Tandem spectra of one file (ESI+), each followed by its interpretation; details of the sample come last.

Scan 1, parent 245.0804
123.044,5% "C7H7O2+"
135.163,3%
170.013,4%
175.005,5%
184.011,11%
185.997,3%
195.001,4%
199.075,40% "C13H11O2+ (CH2O2 lost)"
213.055,5% "C13H9O3+ (CH4O lost)"
217.086,3%
227.070,100% "C14H11O3+ (H2O lost)"
228.073,10%
230.059,4%
245.080,55% "precursor"
Result: Composition C14H13O4+; not identified further. It comes off at 8.7 min.

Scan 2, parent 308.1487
149.060,11% "C9H9O2+"
199.075,5% "C13H11O2+"
223.075,6% "C15H11O2+ (CH11NO3 lost)"
227.070,26% "C14H11O3+ (C2H11NO2 lost)"
227.106,15% "C15H15O2+ (CH7NO3 lost)"
240.077,4%
241.085,10% "C15H13O3+ (CH9NO2 lost)"
242.092,5%
245.080,71% "C14H13O4+ (C2H9NO lost)"
246.084,5%
255.101,100% "C16H15O3+ (2 H2O + NH3 lost)"
256.105,7%
273.112,73% "C16H17O4+ (H2O + NH3 lost)"
274.115,5%
Result: Likely formula C16H18O5 ([M+NH4]+, ion C16H22NO5+). It comes off at 8.7 min.

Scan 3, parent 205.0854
54.930,4%
57.070,6% "C4H9+"
116.023,7%
129.889,7%
138.965,8%
143.858,9%
149.023,100% "C8H5O3+ (C4H8 lost)"
149.060,8% "C9H9O2+ (C3H4O lost)"
150.810,9%
161.060,14% "C10H9O2+ (C2H4O lost)"
174.044,10%
177.021,8%
Result: Composition C12H13O3+; not identified further. It comes off at 8.8 min.
Ranked candidates for C12H14O4 [M+H-H2O]+: Diethyl phthalate, CCOC(=O)c1ccccc1C(=O)OCC: 0.24; Monobutyl phthalate, CCCCOC(=O)c1ccccc1C(=O)O: 0.07; none of these: 0.69

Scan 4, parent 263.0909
147.043,10% "C9H7O2+"
153.054,10% "C8H9O3+"
157.064,31% "C11H9O+"
161.059,11% "C10H9O2+"
185.059,38% "C12H9O2+ (C2H6O3 lost)"
189.054,12% "C11H9O3+ (C3H6O2 lost)"
189.091,12% "C12H13O2+ (C2H2O3 lost)"
203.070,10% "C12H11O3+ (C2H4O2 lost)"
217.050,43% "C12H9O4+ (C2H6O lost)"
217.085,100% "C13H13O3+ (CH2O2 lost)"
219.101,11% "C13H15O3+ (CO2 lost)"
231.064,11% "C13H11O4+ (CH4O lost)"
245.081,52% "C14H13O4+ (H2O lost)"
263.091,40% "precursor"
Result: Composition C14H15O5+; not identified further. It comes off at 8.8 min.
Ranked candidates for C14H14O5 [M+H]+: COc1cc(C=CC(=O)C2CCOC2=O)ccc1O: 0.09; C=C(C(=O)OC)C1Cc2cc(O)c(C(C)=O)cc2O1: 0.05; none of these: 0.86

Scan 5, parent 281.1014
149.023,40% "C8H5O3+"
150.026,42%
157.064,22% "C11H9O+"
161.059,16% "C10H9O2+"
175.075,13% "C11H11O2+"
181.049,26% "C9H9O4+"
185.059,49% "C12H9O2+ (C2H8O4 lost)"
193.086,27% "C11H13O3+ (C3H4O3 lost)"
203.070,19% "C12H11O3+ (C2H6O3 lost)"
217.086,100% "C13H13O3+ (CH2O2 + H2O lost)"
219.101,13% "C13H15O3+ (CH2O3 lost)"
231.065,21% "C13H11O4+ (CH6O2 lost)"
235.095,13% "C13H15O4+ (CH2O2 lost)"
245.081,32% "C14H13O4+ (2 H2O lost)"
Result: Likely formula C14H16O6 ([M+H]+, ion C14H17O6+). It comes off at 8.8 min.
Ranked candidates for C14H16O6 [M+H]+: Zhepeiresinol, COc1cc(C2OCC3C(=O)OCC32)cc(OC)c1O: 0.15; 4-acetyl-5-(4-hydroxy-3,5-dimethoxyphenyl)oxolan-2-one, COc1cc(C2OC(=O)CC2C(C)=O)cc(OC)c1O: 0.05; none of these: 0.80

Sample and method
Organisms in the study include: Aspergillaceae sp., Meruliaceae sp.
MS platform: Q Exactive Plus
Extract: 50/50 methanol/water
Material: unwetted wood shavings
Title: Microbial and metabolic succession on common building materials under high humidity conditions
